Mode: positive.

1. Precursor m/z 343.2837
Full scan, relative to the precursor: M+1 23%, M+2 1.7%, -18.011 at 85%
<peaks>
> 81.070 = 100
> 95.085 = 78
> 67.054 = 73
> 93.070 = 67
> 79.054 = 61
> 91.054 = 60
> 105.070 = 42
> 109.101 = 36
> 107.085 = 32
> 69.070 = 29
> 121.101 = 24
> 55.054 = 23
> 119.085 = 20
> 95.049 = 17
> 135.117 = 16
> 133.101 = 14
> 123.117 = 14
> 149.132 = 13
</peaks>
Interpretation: Level 3: related to FA 20:3;O2, with +H4 (+4.0313 Da). 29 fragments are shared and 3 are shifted. Ion C20H39O4+, neutral C20H38O4. Probably four more hydrogens; the site is not known. Treat the relationship as a lead only. Retention 436 s. Energy setting: 60.
Peak assignments: 55.054: C4H7+; 67.054: C5H7+; 69.070: C5H9+; 79.054: C6H7+; 81.070: C6H9+; 91.054: C7H7+; 93.070: C7H9+; 95.049: C6H7O+; 95.085: C7H11+; 105.070: C8H9+; 107.085: C8H11+; 109.101: C8H13+; 119.085: C9H11+; 121.101: C9H13+; 123.117: C9H15+; 133.101: C10H13+; 135.117: C10H15+; 149.132: C11H17+

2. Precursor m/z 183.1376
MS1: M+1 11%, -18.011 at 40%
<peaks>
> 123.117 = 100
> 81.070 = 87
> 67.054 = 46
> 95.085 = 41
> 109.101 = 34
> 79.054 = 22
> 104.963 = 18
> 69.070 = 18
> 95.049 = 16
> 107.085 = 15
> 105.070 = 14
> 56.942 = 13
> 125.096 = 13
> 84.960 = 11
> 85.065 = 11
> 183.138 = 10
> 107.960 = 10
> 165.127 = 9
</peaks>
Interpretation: The ion is C11H19O2+. Retention 437 s. Energy setting: 60.
Peak assignments: 67.054: C5H7+; 69.070: C5H9+; 79.054: C6H7+; 81.070: C6H9+; 85.065: C5H9O+ loss of C6H10O; 95.049: C6H7O+ loss of C5H12O; 95.085: C7H11+ loss of C4H8O2; 105.070: C8H9+ loss of C3H10O2; 107.085: C8H11+ loss of C3H8O2; 109.101: C8H13+ loss of C3H6O2; 123.117: C9H15+ loss of C2H4O2; 125.096: C8H13O+ loss of C3H6O; 165.127: C11H17O+ loss of H2O; 183.138: C11H19O2+ precursor
Structure candidates, most likely first: 6-(3-hexenyl)tetrahydro-2H-pyran-2-one, CCC=CCCC1CCCC(=O)O1 as [M+H]+ (11%); CC(O)CCCCCC1CCC(=O)O1 as [M+H-H2O]+ (in silico) (8%); 4-Hydroxy-4-methyl-7-decenoic acid gamma-lactone, CCC=CCCC1(C)CCC(=O)O1 as [M+H]+ (3%); other (78%)

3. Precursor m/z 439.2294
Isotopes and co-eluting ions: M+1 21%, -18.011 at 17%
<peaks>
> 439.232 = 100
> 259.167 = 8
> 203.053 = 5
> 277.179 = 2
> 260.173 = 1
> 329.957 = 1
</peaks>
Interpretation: Likely formula C21H36O8 ([M+Na]+, ion C21H36NaO8+). Likely class: Prenol lipids. Retention 445 s. Energy setting: 60.
Peak assignments: 203.053: C6H12NaO6+; 259.167: C15H24NaO2+; 277.179: C17H25O3+; 439.232: C21H36NaO8+ precursor

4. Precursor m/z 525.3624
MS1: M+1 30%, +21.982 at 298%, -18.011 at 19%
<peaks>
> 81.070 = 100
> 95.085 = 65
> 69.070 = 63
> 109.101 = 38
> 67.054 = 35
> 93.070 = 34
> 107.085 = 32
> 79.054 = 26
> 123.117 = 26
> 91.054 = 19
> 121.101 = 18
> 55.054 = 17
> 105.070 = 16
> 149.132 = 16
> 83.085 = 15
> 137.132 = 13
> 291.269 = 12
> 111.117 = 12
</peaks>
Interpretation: C26H53O10+ fits the precursor and fragments; [M+H]+ of C26H52O10. Structure not assigned. Retention 447 s. Energy setting: 60.
Peak assignments: 55.054: C4H7+; 67.054: C5H7+; 69.070: C5H9+; 79.054: C6H7+; 81.070: C6H9+; 83.085: C6H11+; 91.054: C7H7+; 93.070: C7H9+; 95.085: C7H11+; 105.070: C8H9+; 107.085: C8H11+; 109.101: C8H13+; 111.117: C8H15+; 121.101: C9H13+; 123.117: C9H15+; 137.132: C10H17+; 149.132: C11H17+

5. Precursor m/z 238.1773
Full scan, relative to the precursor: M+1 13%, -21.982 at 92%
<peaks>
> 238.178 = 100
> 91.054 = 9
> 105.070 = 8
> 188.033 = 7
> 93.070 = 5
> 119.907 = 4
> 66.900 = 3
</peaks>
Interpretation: The ion is C12H25NNaO2+. Another ion of the same compound would help confirm this. Retention 448 s. Energy setting: 60.
Peak assignments: 91.054: C7H7+; 93.070: C7H9+; 105.070: C8H9+; 238.178: C12H25NNaO2+ precursor

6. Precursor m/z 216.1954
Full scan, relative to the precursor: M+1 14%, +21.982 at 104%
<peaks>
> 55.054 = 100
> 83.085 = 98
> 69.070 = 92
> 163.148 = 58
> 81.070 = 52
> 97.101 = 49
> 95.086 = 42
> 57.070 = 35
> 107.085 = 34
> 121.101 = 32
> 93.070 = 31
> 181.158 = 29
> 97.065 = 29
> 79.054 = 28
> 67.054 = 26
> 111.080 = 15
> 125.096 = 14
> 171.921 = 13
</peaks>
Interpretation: The ion is C12H26NO2+. Retention 449 s. Energy setting: 60.
Peak assignments: 55.054: C4H7+; 57.070: C4H9+; 67.054: C5H7+; 69.070: C5H9+; 79.054: C6H7+; 81.070: C6H9+; 83.085: C6H11+; 93.070: C7H9+; 95.086: C7H11+; 97.065: C6H9O+; 97.101: C7H13+; 107.085: C8H11+; 111.080: C7H11O+; 121.101: C9H13+ loss of C3H13NO2; 163.148: C12H19+ loss of 2 H2O + NH3; 181.158: C12H21O+ loss of H2O + NH3

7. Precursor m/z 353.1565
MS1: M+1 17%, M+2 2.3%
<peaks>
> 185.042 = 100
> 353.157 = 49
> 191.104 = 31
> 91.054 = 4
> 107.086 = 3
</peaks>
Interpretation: Likely formula C16H26O7 ([M+Na]+, ion C16H26NaO7+). Retention 449 s. Energy setting: 60.
Peak assignments: 91.054: C7H7+; 185.042: C6H10NaO5+; 191.104: C10H16NaO2+; 353.157: C16H26NaO7+ precursor

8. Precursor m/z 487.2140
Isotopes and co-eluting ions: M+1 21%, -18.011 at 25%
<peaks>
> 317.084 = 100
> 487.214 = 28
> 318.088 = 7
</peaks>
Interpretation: Likely formula C21H36O11 ([M+Na]+, ion C21H36NaO11+). Retention 449 s. Energy setting: 60.
Peak assignments: 317.084: C11H18NaO9+; 487.214: C21H36NaO11+ precursor

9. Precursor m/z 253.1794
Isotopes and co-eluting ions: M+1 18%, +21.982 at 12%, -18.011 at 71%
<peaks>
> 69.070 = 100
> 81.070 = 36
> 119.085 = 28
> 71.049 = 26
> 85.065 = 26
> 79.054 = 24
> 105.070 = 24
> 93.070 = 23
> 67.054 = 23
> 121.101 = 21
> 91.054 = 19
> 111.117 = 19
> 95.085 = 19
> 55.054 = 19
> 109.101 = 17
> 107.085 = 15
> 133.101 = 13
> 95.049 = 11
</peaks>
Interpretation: The ion is C15H25O3+. Retention 455 s. Energy setting: 60.
Peak assignments: 55.054: C4H7+; 67.054: C5H7+; 69.070: C5H9+; 71.049: C4H7O+; 79.054: C6H7+; 81.070: C6H9+; 85.065: C5H9O+; 91.054: C7H7+; 93.070: C7H9+; 95.049: C6H7O+; 95.085: C7H11+; 105.070: C8H9+; 107.085: C8H11+; 109.101: C8H13+; 111.117: C8H15+; 119.085: C9H11+; 121.101: C9H13+; 133.101: C10H13+

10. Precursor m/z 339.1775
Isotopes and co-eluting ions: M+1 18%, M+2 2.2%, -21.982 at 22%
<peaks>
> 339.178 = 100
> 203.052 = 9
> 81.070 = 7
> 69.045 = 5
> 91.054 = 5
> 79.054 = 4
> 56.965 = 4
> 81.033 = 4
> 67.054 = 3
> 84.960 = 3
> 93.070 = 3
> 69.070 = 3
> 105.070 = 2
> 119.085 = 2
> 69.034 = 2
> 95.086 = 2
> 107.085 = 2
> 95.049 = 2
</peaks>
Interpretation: Likely formula C16H28O6 ([M+Na]+, ion C16H28NaO6+). Another ion of the same compound would help confirm this. Retention 455 s. Energy setting: 60.
Peak assignments: 67.054: C5H7+; 69.034: C4H5O+; 69.070: C5H9+; 79.054: C6H7+; 81.033: C5H5O+; 81.070: C6H9+; 91.054: C7H7+; 93.070: C7H9+; 95.049: C6H7O+; 95.086: C7H11+; 105.070: C8H9+; 107.085: C8H11+; 119.085: C9H11+; 203.052: C6H12NaO6+; 339.178: C16H28NaO6+ precursor

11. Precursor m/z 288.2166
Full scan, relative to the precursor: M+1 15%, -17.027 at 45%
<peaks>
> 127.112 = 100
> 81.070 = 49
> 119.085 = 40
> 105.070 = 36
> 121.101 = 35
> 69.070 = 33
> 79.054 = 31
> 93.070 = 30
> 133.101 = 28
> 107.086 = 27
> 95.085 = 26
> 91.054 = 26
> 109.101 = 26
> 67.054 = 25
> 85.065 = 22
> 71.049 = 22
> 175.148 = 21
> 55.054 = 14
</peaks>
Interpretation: The ion is C15H30NO4+. Retention 456 s. Energy setting: 60.
Peak assignments: 55.054: C4H7+; 67.054: C5H7+; 69.070: C5H9+; 71.049: C4H7O+; 79.054: C6H7+; 81.070: C6H9+; 85.065: C5H9O+; 91.054: C7H7+; 93.070: C7H9+; 95.085: C7H11+; 105.070: C8H9+; 107.086: C8H11+; 109.101: C8H13+; 119.085: C9H11+; 121.101: C9H13+; 127.112: C8H15O+; 133.101: C10H13+; 175.148: C13H19+

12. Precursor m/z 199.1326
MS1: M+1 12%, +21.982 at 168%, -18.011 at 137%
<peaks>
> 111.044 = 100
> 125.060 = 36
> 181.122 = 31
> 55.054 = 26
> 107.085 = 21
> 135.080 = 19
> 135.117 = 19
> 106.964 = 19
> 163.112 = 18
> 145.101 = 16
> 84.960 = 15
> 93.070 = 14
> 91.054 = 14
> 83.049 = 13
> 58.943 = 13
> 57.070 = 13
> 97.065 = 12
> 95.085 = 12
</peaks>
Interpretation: The ion is C11H19O3+. Retention 458 s. Energy setting: 60.
Peak assignments: 55.054: C4H7+; 57.070: C4H9+; 83.049: C5H7O+; 91.054: C7H7+; 93.070: C7H9+; 95.085: C7H11+; 97.065: C6H9O+; 107.085: C8H11+ loss of C3H8O3; 111.044: C6H7O2+ loss of C5H12O; 125.060: C7H9O2+ loss of C4H10O; 135.080: C9H11O+ loss of C2H8O2; 135.117: C10H15+ loss of CH2O2 + H2O; 145.101: C11H13+ loss of 3 H2O; 163.112: C11H15O+ loss of 2 H2O; 181.122: C11H17O2+ loss of H2O

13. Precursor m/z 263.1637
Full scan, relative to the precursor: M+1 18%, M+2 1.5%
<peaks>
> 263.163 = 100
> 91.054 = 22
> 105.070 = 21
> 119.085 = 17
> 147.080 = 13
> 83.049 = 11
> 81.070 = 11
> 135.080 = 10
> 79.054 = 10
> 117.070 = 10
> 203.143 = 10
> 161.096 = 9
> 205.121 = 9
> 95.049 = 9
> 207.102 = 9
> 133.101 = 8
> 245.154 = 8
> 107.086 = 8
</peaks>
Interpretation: The ion is C16H23O3+. Retention 461 s. Energy setting: 60.
Peak assignments: 79.054: C6H7+; 81.070: C6H9+; 83.049: C5H7O+; 91.054: C7H7+; 95.049: C6H7O+; 105.070: C8H9+; 107.086: C8H11+; 117.070: C9H9+; 119.085: C9H11+; 133.101: C10H13+; 135.080: C9H11O+; 147.080: C10H11O+; 161.096: C11H13O+; 203.143: C14H19O+ loss of C2H4O2; 207.102: C12H15O3+ loss of C4H8; 245.154: C16H21O2+ loss of H2O; 263.163: C16H23O3+ precursor

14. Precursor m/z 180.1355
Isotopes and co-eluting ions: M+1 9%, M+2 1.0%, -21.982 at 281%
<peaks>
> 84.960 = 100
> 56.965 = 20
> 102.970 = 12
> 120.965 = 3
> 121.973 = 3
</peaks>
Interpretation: No annotation. Retention 462 s. Energy setting: 60.

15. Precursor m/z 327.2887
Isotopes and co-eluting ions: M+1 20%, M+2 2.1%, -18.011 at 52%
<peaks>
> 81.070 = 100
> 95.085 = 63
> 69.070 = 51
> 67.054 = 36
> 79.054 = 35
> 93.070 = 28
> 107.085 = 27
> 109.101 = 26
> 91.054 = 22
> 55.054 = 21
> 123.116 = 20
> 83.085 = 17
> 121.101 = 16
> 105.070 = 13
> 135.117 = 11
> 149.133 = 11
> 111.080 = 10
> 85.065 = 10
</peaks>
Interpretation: The ion is C20H39O3+. Retention 467 s. Energy setting: 60.
Peak assignments: 55.054: C4H7+; 67.054: C5H7+; 69.070: C5H9+; 79.054: C6H7+; 81.070: C6H9+; 83.085: C6H11+; 85.065: C5H9O+; 91.054: C7H7+; 93.070: C7H9+; 95.085: C7H11+; 105.070: C8H9+; 107.085: C8H11+; 109.101: C8H13+; 111.080: C7H11O+; 121.101: C9H13+; 123.116: C9H15+; 135.117: C10H15+; 149.133: C11H17+

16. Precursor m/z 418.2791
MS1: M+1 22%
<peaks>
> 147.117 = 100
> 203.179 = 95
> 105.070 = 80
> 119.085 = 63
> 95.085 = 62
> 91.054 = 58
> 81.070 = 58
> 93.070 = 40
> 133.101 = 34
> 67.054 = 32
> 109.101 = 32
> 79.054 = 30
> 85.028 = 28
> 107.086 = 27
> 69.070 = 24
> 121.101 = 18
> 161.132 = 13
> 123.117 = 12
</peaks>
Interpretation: Likely formula C21H36O7 ([M+NH4]+, ion C21H40NO7+). Likely class: Prenol lipids. Retention 468 s. Energy setting: 60.
Peak assignments: 67.054: C5H7+; 69.070: C5H9+; 79.054: C6H7+; 81.070: C6H9+; 85.028: C4H5O2+; 91.054: C7H7+; 93.070: C7H9+; 95.085: C7H11+; 105.070: C8H9+; 107.086: C8H11+; 109.101: C8H13+; 119.085: C9H11+; 121.101: C9H13+; 123.117: C9H15+; 133.101: C10H13+; 147.117: C11H15+; 161.132: C12H17+; 203.179: C15H23+

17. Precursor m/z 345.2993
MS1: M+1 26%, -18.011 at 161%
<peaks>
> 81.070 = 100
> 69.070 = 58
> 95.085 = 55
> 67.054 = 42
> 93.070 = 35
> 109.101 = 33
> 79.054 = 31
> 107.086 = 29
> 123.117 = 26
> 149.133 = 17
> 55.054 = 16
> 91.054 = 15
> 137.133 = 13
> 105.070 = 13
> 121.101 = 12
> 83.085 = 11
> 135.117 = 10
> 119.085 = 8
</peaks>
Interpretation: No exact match. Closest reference: FA 18:1;O2 ([M+H]+ 315.2530), shifted by +30.0470 (+C2H6). (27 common, 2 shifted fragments) So [M+H]+ of C20H40O4. The scaffold is a hypothesis. Retention 469 s. Energy setting: 60.
Peak assignments: 55.054: C4H7+; 67.054: C5H7+; 69.070: C5H9+; 79.054: C6H7+; 81.070: C6H9+; 83.085: C6H11+; 91.054: C7H7+; 93.070: C7H9+; 95.085: C7H11+; 105.070: C8H9+; 107.086: C8H11+; 109.101: C8H13+; 119.085: C9H11+; 121.101: C9H13+; 123.117: C9H15+; 135.117: C10H15+; 137.133: C10H17+; 149.133: C11H17+

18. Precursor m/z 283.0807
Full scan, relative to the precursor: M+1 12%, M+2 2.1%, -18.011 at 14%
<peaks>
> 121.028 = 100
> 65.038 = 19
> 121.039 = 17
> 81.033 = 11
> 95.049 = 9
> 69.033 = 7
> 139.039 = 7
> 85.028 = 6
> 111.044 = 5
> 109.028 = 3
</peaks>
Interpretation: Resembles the [M+H-H2O]+ spectrum of Glucopyranose, 1-O-[(2E)-3-(2-hydroxyphenyl)-1-oxo-2-propen-1-yl]- (O=C(C=Cc1ccccc1O)OC1OC(CO)C(O)C(O)C1O, m/z 309.0969); the precursor differs by -C2H2. (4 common, 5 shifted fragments) Ion formula C13H15O7+. The scaffold is a hypothesis. Retention 470 s. Energy setting: 60.
Peak assignments: 65.038: C5H5+; 69.033: C4H5O+; 81.033: C5H5O+; 85.028: C4H5O2+; 109.028: C6H5O2+; 121.028: C7H5O2+; 139.039: C7H7O3+

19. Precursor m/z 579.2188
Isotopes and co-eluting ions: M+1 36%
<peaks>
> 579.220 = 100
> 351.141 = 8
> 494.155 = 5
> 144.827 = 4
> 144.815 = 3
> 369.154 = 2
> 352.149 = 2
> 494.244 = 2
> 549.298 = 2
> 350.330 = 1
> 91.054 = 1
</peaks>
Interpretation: No annotation. Retention 474 s. Energy setting: 60.

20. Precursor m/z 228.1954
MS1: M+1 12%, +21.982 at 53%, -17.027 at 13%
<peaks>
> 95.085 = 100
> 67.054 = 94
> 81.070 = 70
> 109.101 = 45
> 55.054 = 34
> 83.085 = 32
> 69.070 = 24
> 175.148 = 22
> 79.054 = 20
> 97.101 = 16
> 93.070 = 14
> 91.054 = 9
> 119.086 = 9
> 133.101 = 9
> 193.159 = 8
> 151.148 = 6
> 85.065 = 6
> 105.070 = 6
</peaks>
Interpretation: The ion is C13H26NO2+. Retention 477 s. Energy setting: 60.
Peak assignments: 55.054: C4H7+; 67.054: C5H7+; 69.070: C5H9+; 79.054: C6H7+; 81.070: C6H9+; 83.085: C6H11+; 85.065: C5H9O+; 91.054: C7H7+; 93.070: C7H9+; 95.085: C7H11+; 97.101: C7H13+; 105.070: C8H9+; 109.101: C8H13+; 119.086: C9H11+; 133.101: C10H13+ loss of C3H13NO2; 151.148: C11H19+ loss of C2H7NO2; 175.148: C13H19+ loss of 2 H2O + NH3; 193.159: C13H21O+ loss of H2O + NH3

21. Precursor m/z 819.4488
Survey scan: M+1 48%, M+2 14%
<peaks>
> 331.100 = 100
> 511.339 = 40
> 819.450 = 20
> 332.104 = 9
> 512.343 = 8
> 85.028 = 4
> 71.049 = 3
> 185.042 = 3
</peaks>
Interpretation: Likely formula C42H68O14 ([M+Na]+, ion C42H68NaO14+). Likely class: Prenol lipids. Retention 484 s. Energy setting: 60.
Peak assignments: 85.028: C4H5O2+; 331.100: C12H20NaO9+; 511.339: C30H48NaO5+; 819.450: C42H68NaO14+ precursor

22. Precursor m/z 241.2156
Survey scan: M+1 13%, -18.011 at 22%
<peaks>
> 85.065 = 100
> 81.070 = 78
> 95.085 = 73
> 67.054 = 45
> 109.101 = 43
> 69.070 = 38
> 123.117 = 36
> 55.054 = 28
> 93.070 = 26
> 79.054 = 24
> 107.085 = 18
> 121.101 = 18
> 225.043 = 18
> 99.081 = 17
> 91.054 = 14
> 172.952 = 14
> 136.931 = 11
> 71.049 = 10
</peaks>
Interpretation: The ion is C15H29O2+. Retention 490 s. Energy setting: 60.
Peak assignments: 55.054: C4H7+; 67.054: C5H7+; 69.070: C5H9+; 71.049: C4H7O+; 79.054: C6H7+; 81.070: C6H9+; 85.065: C5H9O+; 91.054: C7H7+; 93.070: C7H9+; 95.085: C7H11+; 99.081: C6H11O+; 107.085: C8H11+; 109.101: C8H13+; 121.101: C9H13+; 123.117: C9H15+

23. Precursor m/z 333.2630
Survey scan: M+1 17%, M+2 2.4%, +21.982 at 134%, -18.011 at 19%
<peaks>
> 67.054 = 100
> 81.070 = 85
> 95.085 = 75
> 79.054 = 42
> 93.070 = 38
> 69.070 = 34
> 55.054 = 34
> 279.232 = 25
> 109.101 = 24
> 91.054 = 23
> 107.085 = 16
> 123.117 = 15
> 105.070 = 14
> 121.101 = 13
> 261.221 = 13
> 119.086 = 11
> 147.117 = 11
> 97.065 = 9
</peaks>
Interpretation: Likely formula C18H36O5 ([M+H]+, ion C18H37O5+). Likely class: Fatty Acyls. Retention 491 s. Energy setting: 60.
Peak assignments: 55.054: C4H7+; 67.054: C5H7+; 69.070: C5H9+; 79.054: C6H7+; 81.070: C6H9+; 91.054: C7H7+; 93.070: C7H9+; 95.085: C7H11+; 97.065: C6H9O+; 105.070: C8H9+; 107.085: C8H11+; 109.101: C8H13+; 119.086: C9H11+; 121.101: C9H13+; 123.117: C9H15+; 147.117: C11H15+; 261.221: C18H29O+ loss of H8O4; 279.232: C18H31O2+ loss of 3 H2O
Structure candidates for C18H36O5 [M+H]+, most likely first: CCCCCC(O)C(O)CC(O)CCCCCCCCC(=O)O (in silico) (5%); 9,10,13-trihydroxystearic acid, CCCCCC(O)CCC(O)C(O)CCCCCCCC(=O)O (4%); 9,12,13-trihydroxyoctadecanoic acid, CCCCCC(O)C(O)CCC(O)CCCCCCCC(=O)O (in silico) (3%); other (88%)

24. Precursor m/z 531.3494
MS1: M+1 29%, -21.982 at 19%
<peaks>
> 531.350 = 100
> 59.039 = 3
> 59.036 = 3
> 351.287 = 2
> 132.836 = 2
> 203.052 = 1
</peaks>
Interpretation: Unassigned. Retention 492 s. Energy setting: 60.

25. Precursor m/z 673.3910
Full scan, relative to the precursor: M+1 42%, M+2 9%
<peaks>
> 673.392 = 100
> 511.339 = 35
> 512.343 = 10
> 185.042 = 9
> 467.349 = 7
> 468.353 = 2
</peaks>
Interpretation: Likely formula C36H58O10 ([M+Na]+, ion C36H58NaO10+). Retention 492 s. Energy setting: 60.
Peak assignments: 185.042: C6H10NaO5+; 467.349: C29H48NaO3+; 511.339: C30H48NaO5+; 673.392: C36H58NaO10+ precursor
Structure candidates for C36H58O10 [M+Na]+, most likely first: Pedunculoside, CC1CCC2(C(=O)OC3OC(CO)C(O)C(O)C3O)CCC3(C)C(=CCC4C5(C)CCC(O)C(C)(CO)C5CCC43C)C2C1(C)O (7%); CC1C(CO)CCC2(C(=O)OC3OC(CO)C(O)C(O)C3O)CCC3(C)C(=CCC4C5(C)CC(O)C(O)C(C)(C)C5CCC43C)C12 (4%); Rosamultin, CC1CCC2(C(=O)OC3OC(CO)C(O)C(O)C3O)CCC3(C)C(=CCC4C5(C)CC(O)C(O)C(C)(C)C5CCC43C)C2C1(C)O (3%); other (86%)

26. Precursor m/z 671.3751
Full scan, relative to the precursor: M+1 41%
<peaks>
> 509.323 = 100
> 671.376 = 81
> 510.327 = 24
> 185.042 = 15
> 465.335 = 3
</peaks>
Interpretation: Likely formula C36H56O10 ([M+Na]+, ion C36H56NaO10+). Retention 492 s. Energy setting: 60.
Peak assignments: 185.042: C6H10NaO5+; 509.323: C30H46NaO5+; 671.376: C36H56NaO10+ precursor

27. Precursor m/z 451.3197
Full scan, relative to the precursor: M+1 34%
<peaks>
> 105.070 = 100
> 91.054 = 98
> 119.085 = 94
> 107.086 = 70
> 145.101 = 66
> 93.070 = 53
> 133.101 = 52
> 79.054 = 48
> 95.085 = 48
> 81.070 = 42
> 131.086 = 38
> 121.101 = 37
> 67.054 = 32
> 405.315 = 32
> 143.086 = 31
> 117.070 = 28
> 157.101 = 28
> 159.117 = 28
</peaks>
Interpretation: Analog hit: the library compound | CC1(C(=O)O)CCC2(C)CCC3(C)C(=C2C1)CC(=O)C1C2(C)CCC(=O)C(C)(C)C2CCC13C | [M+H]+ | delta -18.0106 | -H2O. (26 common, 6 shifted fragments) Ion formula C30H43O3+. The link is tentative. Retention 493 s. Energy setting: 60.
Peak assignments: 67.054: C5H7+; 79.054: C6H7+; 81.070: C6H9+; 91.054: C7H7+; 93.070: C7H9+; 95.085: C7H11+; 105.070: C8H9+; 107.086: C8H11+; 117.070: C9H9+; 119.085: C9H11+; 121.101: C9H13+; 131.086: C10H11+; 133.101: C10H13+; 143.086: C11H11+; 145.101: C11H13+; 157.101: C12H13+; 159.117: C12H15+; 405.315: C29H41O+ loss of CH2O2

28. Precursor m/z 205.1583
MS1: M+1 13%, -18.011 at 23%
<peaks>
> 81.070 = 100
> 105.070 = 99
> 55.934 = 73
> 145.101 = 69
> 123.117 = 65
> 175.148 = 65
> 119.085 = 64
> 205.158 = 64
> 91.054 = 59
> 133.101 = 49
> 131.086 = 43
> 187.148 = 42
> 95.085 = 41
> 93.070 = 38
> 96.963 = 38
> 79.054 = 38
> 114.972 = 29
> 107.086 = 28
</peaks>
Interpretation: The ion is C14H21O+. Retention 493 s. Energy setting: 60.
Peak assignments: 79.054: C6H7+; 81.070: C6H9+; 91.054: C7H7+; 93.070: C7H9+; 95.085: C7H11+; 105.070: C8H9+; 107.086: C8H11+ loss of C6H10O; 119.085: C9H11+ loss of C5H10O; 123.117: C9H15+ loss of C5H6O; 131.086: C10H11+ loss of C4H10O; 133.101: C10H13+ loss of C4H8O; 145.101: C11H13+ loss of C3H8O; 175.148: C13H19+ loss of CH2O; 187.148: C14H19+ loss of H2O; 205.158: C14H21O+ precursor

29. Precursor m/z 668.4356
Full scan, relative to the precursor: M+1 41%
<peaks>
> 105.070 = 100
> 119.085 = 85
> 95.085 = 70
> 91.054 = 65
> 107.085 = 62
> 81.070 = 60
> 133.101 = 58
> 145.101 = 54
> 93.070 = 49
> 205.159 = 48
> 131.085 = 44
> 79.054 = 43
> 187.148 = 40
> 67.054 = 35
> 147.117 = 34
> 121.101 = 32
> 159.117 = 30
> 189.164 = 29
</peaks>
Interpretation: Likely formula C36H58O10 ([M+NH4]+, ion C36H62NO10+). Likely class: Prenol lipids. Retention 494 s. Energy setting: 60.
Peak assignments: 67.054: C5H7+; 79.054: C6H7+; 81.070: C6H9+; 91.054: C7H7+; 93.070: C7H9+; 95.085: C7H11+; 105.070: C8H9+; 107.085: C8H11+; 119.085: C9H11+; 121.101: C9H13+; 131.085: C10H11+; 133.101: C10H13+; 145.101: C11H13+; 147.117: C11H15+; 159.117: C12H15+; 187.148: C14H19+; 189.164: C14H21+; 205.159: C14H21O+
Structure candidates for C36H58O10 [M+NH4]+, most likely first: Pedunculoside, CC1CCC2(C(=O)OC3OC(CO)C(O)C(O)C3O)CCC3(C)C(=CCC4C5(C)CCC(O)C(C)(CO)C5CCC43C)C2C1(C)O (12%); other (88%)

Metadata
Organism or sample type: Quercus ilex
Instrument: Thermo Q Exactive Orbitrap
Method: positive mode
Material: leaf
Time: day 12
Treatment: control (watered, not inoculated)
Run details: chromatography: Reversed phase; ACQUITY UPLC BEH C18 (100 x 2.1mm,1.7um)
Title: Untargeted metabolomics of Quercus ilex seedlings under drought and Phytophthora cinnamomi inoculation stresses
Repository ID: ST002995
